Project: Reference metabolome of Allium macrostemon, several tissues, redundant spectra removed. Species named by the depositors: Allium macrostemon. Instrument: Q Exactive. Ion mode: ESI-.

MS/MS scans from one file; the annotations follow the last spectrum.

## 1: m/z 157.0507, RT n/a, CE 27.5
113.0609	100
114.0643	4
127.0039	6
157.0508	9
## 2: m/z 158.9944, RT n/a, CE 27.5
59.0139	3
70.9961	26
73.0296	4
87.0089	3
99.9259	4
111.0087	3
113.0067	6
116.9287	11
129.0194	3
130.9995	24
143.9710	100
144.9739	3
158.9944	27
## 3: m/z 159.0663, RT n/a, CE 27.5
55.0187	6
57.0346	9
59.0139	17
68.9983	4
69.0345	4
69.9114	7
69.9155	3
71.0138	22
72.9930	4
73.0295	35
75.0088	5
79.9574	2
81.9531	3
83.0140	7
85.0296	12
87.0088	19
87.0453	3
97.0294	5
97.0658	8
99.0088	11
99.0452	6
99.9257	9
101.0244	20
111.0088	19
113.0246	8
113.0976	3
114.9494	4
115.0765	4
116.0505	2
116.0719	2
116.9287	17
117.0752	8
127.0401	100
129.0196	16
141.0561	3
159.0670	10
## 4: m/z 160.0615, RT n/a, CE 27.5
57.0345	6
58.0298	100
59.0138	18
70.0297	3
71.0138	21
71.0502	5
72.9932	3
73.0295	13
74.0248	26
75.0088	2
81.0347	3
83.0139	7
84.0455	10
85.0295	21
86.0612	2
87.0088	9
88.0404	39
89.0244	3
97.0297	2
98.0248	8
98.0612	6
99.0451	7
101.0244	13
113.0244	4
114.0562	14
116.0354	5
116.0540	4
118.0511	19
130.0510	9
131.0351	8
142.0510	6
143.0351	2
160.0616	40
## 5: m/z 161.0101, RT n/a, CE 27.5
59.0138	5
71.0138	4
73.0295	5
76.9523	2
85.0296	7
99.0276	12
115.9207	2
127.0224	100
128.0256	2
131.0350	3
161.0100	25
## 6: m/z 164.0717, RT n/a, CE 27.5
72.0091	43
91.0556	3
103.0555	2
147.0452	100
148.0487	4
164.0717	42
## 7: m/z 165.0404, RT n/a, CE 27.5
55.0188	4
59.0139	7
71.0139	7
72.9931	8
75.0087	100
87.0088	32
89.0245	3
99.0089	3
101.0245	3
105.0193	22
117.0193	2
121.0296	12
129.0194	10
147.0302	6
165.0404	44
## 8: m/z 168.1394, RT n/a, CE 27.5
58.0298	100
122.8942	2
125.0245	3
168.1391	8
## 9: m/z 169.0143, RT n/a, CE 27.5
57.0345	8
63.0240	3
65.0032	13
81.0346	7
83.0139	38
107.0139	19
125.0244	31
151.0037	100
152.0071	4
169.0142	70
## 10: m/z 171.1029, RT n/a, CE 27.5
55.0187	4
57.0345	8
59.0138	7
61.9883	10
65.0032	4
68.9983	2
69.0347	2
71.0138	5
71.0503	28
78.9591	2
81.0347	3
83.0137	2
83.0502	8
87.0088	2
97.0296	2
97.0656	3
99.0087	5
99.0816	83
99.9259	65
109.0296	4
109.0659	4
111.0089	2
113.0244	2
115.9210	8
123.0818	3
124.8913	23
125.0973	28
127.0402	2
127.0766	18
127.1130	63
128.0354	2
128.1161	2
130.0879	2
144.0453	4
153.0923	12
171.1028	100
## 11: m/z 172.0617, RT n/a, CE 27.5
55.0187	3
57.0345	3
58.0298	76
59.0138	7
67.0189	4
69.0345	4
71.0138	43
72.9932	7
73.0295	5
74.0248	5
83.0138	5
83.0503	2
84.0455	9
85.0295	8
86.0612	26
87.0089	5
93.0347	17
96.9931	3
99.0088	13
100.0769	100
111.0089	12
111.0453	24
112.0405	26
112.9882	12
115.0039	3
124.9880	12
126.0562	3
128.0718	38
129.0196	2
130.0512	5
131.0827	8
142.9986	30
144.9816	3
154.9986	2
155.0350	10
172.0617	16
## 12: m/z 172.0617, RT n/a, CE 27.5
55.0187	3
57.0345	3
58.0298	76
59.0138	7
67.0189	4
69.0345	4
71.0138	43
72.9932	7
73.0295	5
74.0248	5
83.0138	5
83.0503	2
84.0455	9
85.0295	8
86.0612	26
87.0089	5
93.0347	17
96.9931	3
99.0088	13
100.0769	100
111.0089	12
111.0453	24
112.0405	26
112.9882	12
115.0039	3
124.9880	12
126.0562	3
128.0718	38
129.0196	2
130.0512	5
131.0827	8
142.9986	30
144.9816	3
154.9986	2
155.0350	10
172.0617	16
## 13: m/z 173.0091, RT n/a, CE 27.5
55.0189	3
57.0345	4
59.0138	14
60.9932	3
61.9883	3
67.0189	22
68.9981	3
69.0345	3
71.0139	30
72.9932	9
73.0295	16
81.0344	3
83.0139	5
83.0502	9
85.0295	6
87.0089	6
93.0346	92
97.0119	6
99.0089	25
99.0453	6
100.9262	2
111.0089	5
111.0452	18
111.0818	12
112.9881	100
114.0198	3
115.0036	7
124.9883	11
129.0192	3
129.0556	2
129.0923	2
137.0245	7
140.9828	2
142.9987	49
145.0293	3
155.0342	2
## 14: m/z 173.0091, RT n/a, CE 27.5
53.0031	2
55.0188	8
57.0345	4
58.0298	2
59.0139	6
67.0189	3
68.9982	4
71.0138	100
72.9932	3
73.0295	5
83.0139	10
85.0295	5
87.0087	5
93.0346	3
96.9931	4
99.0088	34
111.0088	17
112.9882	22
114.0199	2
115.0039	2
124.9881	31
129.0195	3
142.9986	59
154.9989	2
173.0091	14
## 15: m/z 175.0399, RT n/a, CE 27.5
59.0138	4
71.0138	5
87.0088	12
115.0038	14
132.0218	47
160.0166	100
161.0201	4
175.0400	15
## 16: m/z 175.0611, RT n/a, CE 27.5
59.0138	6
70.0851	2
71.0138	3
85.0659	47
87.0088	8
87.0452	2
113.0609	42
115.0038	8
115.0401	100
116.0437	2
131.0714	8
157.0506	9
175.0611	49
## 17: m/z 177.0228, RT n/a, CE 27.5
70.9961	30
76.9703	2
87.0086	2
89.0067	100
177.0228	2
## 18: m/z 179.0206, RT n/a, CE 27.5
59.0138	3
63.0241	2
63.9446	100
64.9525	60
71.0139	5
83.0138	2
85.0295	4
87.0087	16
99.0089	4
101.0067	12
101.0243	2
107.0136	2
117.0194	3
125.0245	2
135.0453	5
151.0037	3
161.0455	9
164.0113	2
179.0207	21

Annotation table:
1 (157.0507): Likely formula C7H10O4 ([M-H]-, ion C7H9O4-).
Ranked candidates for C7H10O4 [M-H]-: 8% 2-ethylpent-2-enedioic acid, CCC(=CCC(=O)O)C(=O)O; 6% hept-2-enedioic acid, O=C(O)C=CCCCC(=O)O; 86% not listed
2 (158.9944): Likely formula C6H8OS2 ([M-H]-, ion C6H7OS2-).
3 (159.0663): Composition C7H11O4-; not identified further.
4 (160.0615): Composition C6H10NO4-; not identified further.
5 (161.0101): Likely formula C6H10OS2 ([M-H]-, ion C6H9OS2-).
6 (164.0717): Fragments: 147.0452 C9H7O2-, 72.0091 C2H2NO2-. Phenylalanine, NC(Cc1ccccc1)C(=O)O; C9H11NO2, [M-H]-. No standard was run.
Ranked candidates for C9H11NO2 [M-H]-: 97% Phenylalanine, NC(Cc1ccccc1)C(=O)O; 3% not listed
7 (165.0404): Composition C5H9O6-; not identified further.
8 (168.1394): Likely formula C10H19NO ([M-H]-, ion C10H18NO-).
9 (169.0143): Likely formula C7H6O5 ([M-H]-, ion C7H5O5-).
Ranked candidates for C7H6O5 [M-H]-: 47% Phloroglucinol carboxylic acid, O=C(O)c1c(O)cc(O)cc1O; 12% 7-oxabicyclo[4.2.0]octa-1(6),2,4-triene-4,5,8,8-tetrol, Oc1ccc2c(c1O)OC2(O)O; 9% 2,3,6-trihydroxybenzoic acid, O=C(O)c1c(O)ccc(O)c1O; 3% 1,3-benzodioxole-2,2,5-triol, Oc1ccc2c(c1)OC(O)(O)O2; 29% not listed
10 (171.1029): Composition C9H15O3-; not identified further.
11 (172.0617): Composition C7H10NO4-; not identified further.
12 (172.0617): Composition C7H10NO4-; not identified further.
13 (173.0091): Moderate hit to Dehydroascorbic acid, O1C(=O)C(=O)C(=O)C1C(O)CO; C6H6O6 as [M-H]-. The formula is firmer than the structure.
14 (173.0091): Neutral losses: CH2O (formaldehyde) to 142.9986. Level 2: Dehydroascorbic acid | C6H6O6 | [M-H]- | O=C1OC(C(O)CO)C(=O)C1=O
15 (175.0399): Likely formula C10H8O3 ([M-H]-, ion C10H7O3-).
Ranked candidates for C10H8O3 [M-H]-: 5% 3-(4-hydroxy-3-methoxyphenyl)prop-2-ynal, COc1cc(C#CC=O)ccc1O; 5% 3-(2-hydroxy-5-methoxyphenyl)prop-2-ynal, COc1ccc(O)c(C#CC=O)c1; 90% not listed
16 (175.0611): Fragment formulas: 157.0506 C7H9O4-, 131.0714 C6H11O3-, 115.0401 C5H7O3-, 113.0609 C6H9O2-, 85.0659 C5H9O-, 59.0138 C2H3O2-. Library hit: 2-Isopropylmalic acid; C7H12O5; [M-H]-; CC(C)C(O)(CC(=O)O)C(=O)O.
17 (177.0228): Likely formula C6H10O4S ([M-H]-, ion C6H9O4S-).
Ranked candidates for C6H10O4S [M-H]-: 16% CC=C[S+]([O-])CC(O)C(=O)O (in silico); 84% not listed
18 (179.0206): Likely formula C6H12O2S2 ([M-H]-, ion C6H11O2S2-).
